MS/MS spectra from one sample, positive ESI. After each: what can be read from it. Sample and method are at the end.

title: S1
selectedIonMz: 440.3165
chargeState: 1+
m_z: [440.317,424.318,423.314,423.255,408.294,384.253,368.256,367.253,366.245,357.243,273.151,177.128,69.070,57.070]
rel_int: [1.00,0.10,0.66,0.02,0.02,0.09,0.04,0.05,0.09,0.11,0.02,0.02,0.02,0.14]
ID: The ion is C28H42NO3+. RT 6.0 min.
Peaks: 57.070 C4H9+; 357.243 C23H33O3+ (C5H9N lost); 366.245 C24H32NO2+ (C4H10O lost); 384.253 C24H34NO3+ (C4H8 lost); 423.314 C28H41NO2+•; 440.317 C28H42NO3+ precursor

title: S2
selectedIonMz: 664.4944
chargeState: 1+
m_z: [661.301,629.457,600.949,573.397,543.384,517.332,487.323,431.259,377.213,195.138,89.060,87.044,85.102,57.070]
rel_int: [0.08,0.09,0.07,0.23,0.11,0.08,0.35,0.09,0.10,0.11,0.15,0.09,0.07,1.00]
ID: Ion C42H66NO5+, likely [M+NH4]+ of C42H62O5; structure open. Class: Benzene and substituted derivatives. RT 6.3 min.
Peaks: 57.070 C4H9+; 85.102 C6H13+; 87.044 C4H7O2+; 195.138 C12H19O2+; 377.213 C25H29O3+; 629.457 C42H61O4+ (H2O + NH3 lost)

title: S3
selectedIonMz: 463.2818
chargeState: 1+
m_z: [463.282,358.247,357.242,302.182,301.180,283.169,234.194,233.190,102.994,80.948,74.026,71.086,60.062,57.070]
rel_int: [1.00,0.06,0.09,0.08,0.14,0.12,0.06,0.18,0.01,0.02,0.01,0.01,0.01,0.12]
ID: Ion C28H40NaO4+, likely [M+Na]+ of C28H40O4; structure open. Class: Benzene and substituted derivatives. Another ion of the same compound would help confirm this. RT 5.8 min.
Peaks: 57.070 C4H9+; 71.086 C5H11+; 233.190 C16H25O+; 301.180 C19H25O3+; 358.247 C21H35NaO3+•; 463.282 C28H40NaO4+ precursor

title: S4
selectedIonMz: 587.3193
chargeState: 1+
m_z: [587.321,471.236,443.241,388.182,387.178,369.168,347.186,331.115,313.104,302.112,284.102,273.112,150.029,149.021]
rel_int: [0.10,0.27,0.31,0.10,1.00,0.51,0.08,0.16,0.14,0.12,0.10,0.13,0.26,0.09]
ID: Ion C31H48NaO9+, likely [M+Na]+ of C31H48O9; structure open. RT 5.6 min.
Peaks: 149.021 C6H6NaO3+; 284.102 C15H17NaO4+•; 302.112 C15H19NaO5+•; 313.104 C16H18NaO5+; 331.115 C16H20NaO6+; 369.168 C20H26NaO5+; 471.236 C25H36NaO7+; 587.321 C31H48NaO9+ precursor

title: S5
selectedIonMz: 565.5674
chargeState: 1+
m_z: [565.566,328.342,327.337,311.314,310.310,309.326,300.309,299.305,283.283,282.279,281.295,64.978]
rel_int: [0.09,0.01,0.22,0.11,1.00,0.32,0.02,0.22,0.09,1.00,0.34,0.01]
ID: The ion is C36H73N2O2+. Class: Fatty Acyls. RT 7.3 min.
Peaks: 281.295 C18H37N2+; 282.279 C18H36NO+; 299.305 C18H39N2O+; 309.326 C20H41N2+; 310.310 C20H40NO+; 327.337 C20H43N2O+; 565.566 C36H73N2O2+ precursor

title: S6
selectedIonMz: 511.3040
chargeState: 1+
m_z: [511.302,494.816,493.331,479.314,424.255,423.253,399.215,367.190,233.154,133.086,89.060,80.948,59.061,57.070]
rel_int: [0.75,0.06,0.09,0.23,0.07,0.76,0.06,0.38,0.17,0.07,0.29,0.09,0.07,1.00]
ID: The ion is C29H44NaO6+. Another ion of the same compound would help confirm this. RT 5.7 min.
Peaks: 57.070 C4H9+; 233.154 C15H21O2+; 367.190 C21H28NaO4+; 511.302 C29H44NaO6+ precursor

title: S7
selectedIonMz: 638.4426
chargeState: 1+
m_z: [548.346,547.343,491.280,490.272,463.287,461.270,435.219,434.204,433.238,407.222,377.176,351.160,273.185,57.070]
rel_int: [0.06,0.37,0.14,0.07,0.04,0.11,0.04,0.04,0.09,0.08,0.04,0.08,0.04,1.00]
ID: Unassigned. RT 5.9 min.

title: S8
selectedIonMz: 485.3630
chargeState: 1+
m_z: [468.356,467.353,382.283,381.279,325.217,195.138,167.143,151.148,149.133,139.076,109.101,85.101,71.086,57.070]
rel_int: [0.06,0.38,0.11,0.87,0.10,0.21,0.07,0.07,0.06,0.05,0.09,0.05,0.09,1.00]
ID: The ion is C31H49O4+. RT 5.9 min.
Peaks: 57.070 C4H9+; 71.086 C5H11+; 85.101 C6H13+; 109.101 C8H13+; 139.076 C8H11O2+; 149.133 C11H17+; 151.148 C11H19+; 167.143 C11H19O+; 195.138 C12H19O2+; 325.217 C22H29O2+; 381.279 C26H37O2+; 467.353 C31H47O3+ (H2O lost)

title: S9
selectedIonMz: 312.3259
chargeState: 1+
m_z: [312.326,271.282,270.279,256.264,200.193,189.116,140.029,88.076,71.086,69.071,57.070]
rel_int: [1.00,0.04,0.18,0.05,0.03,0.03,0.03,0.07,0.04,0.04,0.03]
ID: The ion is C20H42NO+. RT 5.9 min.
Possible structures for C20H41NO [M+H]+ (probability): N-propylheptadecanamide, CCCCCCCCCCCCCCCCC(=O)NCCC, p=0.16; N-propan-2-ylheptadecanamide, CCCCCCCCCCCCCCCCC(=O)NC(C)C, p=0.08; Icosanamide, CCCCCCCCCCCCCCCCCCCC(N)=O, p=0.05; something else, p=0.71
Peaks: 57.070 C4H9+; 69.071 C5H9+; 71.086 C5H11+; 88.076 C4H10NO+; 256.264 C16H34NO+ (C4H8 lost); 270.279 C17H36NO+ (C3H6 lost); 312.326 C20H42NO+ precursor

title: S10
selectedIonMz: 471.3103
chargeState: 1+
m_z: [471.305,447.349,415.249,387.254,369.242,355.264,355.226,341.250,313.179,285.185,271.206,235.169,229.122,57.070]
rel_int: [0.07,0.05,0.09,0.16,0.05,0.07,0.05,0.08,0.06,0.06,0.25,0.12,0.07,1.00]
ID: The ion is C29H43O5+. RT 5.7 min.
Peaks: 57.070 C4H9+; 229.122 C15H17O2+; 235.169 C15H23O2+; 271.206 C19H27O+; 285.185 C19H25O2+; 313.179 C20H25O3+; 341.250 C23H33O2+; 355.226 C23H31O3+; 355.264 C24H35O2+; 369.242 C24H33O3+; 387.254 C24H35O4+ (C5H8O lost); 415.249 C25H35O5+ (C4H8 lost)

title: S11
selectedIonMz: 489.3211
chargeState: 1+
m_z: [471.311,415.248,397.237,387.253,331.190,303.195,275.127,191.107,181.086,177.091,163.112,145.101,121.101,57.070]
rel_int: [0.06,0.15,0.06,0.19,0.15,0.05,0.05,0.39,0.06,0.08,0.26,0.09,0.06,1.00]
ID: The ion is C29H45O6+. RT 5.7 min.
Peaks: 57.070 C4H9+; 121.101 C9H13+; 145.101 C11H13+; 163.112 C11H15O+; 177.091 C11H13O2+; 181.086 C10H13O3+; 191.107 C12H15O2+; 275.127 C16H19O4+; 303.195 C19H27O3+; 331.190 C20H27O4+; 387.253 C24H35O4+; 415.248 C25H35O5+ (C4H10O lost); 471.311 C29H43O5+ (H2O lost)

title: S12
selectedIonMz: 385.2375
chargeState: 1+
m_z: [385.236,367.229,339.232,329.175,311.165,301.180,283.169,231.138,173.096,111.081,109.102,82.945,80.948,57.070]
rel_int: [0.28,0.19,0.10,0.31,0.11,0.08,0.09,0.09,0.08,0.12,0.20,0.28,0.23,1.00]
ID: The ion is C24H33O4+. RT 5.8 min.
Peaks: 57.070 C4H9+; 109.102 C8H13+; 111.081 C7H11O+; 173.096 C12H13O+; 231.138 C15H19O2+; 283.169 C19H23O2+; 301.180 C19H25O3+ (C5H8O lost); 311.165 C20H23O3+ (C4H10O lost); 329.175 C20H25O4+ (C4H8 lost); 339.232 C23H31O2+ (CH2O2 lost); 367.229 C24H31O3+ (H2O lost); 385.236 C24H33O4+ precursor

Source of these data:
Source given for the study: environmental samples
Acquired on: Q Exactive
Preparation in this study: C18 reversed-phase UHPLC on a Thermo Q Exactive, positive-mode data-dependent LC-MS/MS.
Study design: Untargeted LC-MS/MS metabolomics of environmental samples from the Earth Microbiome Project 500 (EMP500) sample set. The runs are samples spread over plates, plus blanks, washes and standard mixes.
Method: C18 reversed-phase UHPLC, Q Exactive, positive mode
Data set: EMP 500 Metabolomics
Keywords: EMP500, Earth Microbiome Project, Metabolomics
